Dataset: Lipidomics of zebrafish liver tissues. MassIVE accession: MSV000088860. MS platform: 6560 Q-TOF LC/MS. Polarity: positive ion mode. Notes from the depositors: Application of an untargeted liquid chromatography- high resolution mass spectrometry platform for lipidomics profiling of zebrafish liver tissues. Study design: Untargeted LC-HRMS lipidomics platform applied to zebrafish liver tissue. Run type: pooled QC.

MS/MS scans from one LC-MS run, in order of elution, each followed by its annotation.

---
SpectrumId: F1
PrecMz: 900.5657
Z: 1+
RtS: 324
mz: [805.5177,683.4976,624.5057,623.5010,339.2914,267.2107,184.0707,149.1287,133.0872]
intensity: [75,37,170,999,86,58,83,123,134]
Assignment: [M+NH4]+ of PI 38:6, C47H79O13P (rule-based lipid annotation).
Peaks: m/z 267.2107 C20H27+ | m/z 805.5177 C42H78O12P+ loss of C5H5NO

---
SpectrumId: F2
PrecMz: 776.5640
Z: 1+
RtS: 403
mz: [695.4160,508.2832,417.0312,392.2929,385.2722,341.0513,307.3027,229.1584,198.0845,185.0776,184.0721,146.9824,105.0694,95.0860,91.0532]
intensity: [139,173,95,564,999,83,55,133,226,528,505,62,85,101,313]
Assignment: Ion formula C45H79NO7P+; adduct and structure open. Class: Glycerophospholipids. Estimated probability 0.99.
Peaks: m/z 91.0532 C7H7+ | m/z 95.0860 C7H11+ | m/z 105.0694 C8H9+ | m/z 184.0721 C5H15NO4P+ | m/z 229.1584 C16H21O+ | m/z 508.2832 C27H43NO6P+

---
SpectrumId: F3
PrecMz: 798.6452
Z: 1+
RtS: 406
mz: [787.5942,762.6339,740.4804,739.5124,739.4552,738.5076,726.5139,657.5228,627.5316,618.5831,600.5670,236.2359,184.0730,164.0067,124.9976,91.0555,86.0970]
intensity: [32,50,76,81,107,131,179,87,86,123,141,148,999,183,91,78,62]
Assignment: ether phosphatidylcholine; PC O-38:3; C46H88NO7P; [M+H]+.
Peaks: m/z 86.0970 C5H12N+ | m/z 184.0730 C5H15NO4P+ | m/z 236.2359 C16H30N+ | m/z 618.5831 C40H76NO3+ | m/z 657.5228 C38H74O6P+

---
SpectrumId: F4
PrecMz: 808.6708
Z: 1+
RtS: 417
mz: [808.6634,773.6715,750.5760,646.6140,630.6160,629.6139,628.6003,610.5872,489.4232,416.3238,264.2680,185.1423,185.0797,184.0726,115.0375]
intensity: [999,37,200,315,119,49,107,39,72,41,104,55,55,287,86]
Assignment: Level 3: HexCer 18:1;O2/24:2 | C48H89NO8 | [M+H]+.
Peaks: m/z 185.0797 C9H13O4+ | m/z 264.2680 C18H34N+ | m/z 628.6003 C42H78NO2+ | m/z 629.6139 C42H79NO2+• | m/z 630.6160 C42H80NO2+ | m/z 646.6140 C42H80NO3+ | m/z 808.6634 C48H90NO8+ (precursor)
